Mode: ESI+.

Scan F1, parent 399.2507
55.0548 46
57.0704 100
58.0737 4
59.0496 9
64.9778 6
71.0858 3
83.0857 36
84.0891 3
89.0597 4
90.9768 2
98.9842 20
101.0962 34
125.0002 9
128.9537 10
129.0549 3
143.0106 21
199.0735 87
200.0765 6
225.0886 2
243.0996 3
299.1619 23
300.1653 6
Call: The ion is C18H40O7P+. Class: Organic phosphoric acids and derivatives. (p = 1.00). Observed at 5.6 min.
Assigned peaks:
- 55.0548: C4H7+
- 57.0704: C4H9+
- 59.0496: C3H7O+
- 83.0857: C6H11+
- 98.9842: H4O4P+
- 101.0962: C6H13O+
- 125.0002: C2H6O4P+
- 143.0106: C2H8O5P+
- 199.0735: C6H16O5P+
- 299.1619: C12H28O6P+

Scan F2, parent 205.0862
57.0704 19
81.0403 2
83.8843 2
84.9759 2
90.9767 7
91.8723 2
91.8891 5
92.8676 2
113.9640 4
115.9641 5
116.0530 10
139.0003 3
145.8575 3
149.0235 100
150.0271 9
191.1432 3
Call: The ion is C12H13O3+. (p = 0.95). Observed at 5.8 min.
Assigned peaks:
- 57.0704: C4H9+
- 149.0235: C8H5O3+ loss of C4H8
Ranked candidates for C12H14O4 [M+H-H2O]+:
- 22% Diethyl phthalate, CCOC(=O)c1ccccc1C(=O)OCC
- 9% Monobutyl phthalate, CCCCOC(=O)c1ccccc1C(=O)O
- 69% other

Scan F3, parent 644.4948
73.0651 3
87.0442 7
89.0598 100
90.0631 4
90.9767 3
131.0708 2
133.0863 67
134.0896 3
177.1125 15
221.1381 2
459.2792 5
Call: C32H70NO11+; most likely C32H66O11 as [M+NH4]+. No structure assigned. (p = 0.89). Observed at 5.9 min.
Assigned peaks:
- 87.0442: C4H7O2+
- 89.0598: C4H9O2+
- 133.0863: C6H13O3+
- 177.1125: C8H17O4+
- 459.2792: C20H43O11+
Ranked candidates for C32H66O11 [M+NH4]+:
- 37% CCCCCCCCCCCCOCCOCCOCCOCCOCCOCCOCCOCCOCCOCCO
- 6% CC(C)CC(C)CC(CC(C)C)OCCOCCOCCOCCOCCOCCOCCOCCOCCOCCO
- 4% CCCCCCCCCCC(C)OCCOCCOCCOCCOCCOCCOCCOCCOCCOCCO (in silico)
- 53% other

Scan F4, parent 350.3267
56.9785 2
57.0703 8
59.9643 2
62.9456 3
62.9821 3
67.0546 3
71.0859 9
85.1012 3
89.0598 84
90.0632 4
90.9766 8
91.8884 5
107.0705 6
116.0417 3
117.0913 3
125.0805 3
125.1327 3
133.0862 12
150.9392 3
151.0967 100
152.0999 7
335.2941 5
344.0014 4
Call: C19H44NO4+; most likely C19H40O4 as [M+NH4]+. No structure assigned. Class: Organooxygen compounds. (p = 0.94). Observed at 6.5 min.
Assigned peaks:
- 57.0703: C4H9+
- 71.0859: C5H11+
- 107.0705: C4H11O3+
- 151.0967: C6H15O4+
Ranked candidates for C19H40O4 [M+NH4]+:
- 50% 2-[2-(2-tridecoxyethoxy)ethoxy]ethanol, CCCCCCCCCCCCCOCCOCCOCCO
- 9% 2-[2-(2-tridecan-2-yloxyethoxy)ethoxy]ethanol, CCCCCCCCCCCC(C)OCCOCCOCCO
- 41% other

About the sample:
Run details: blank injection
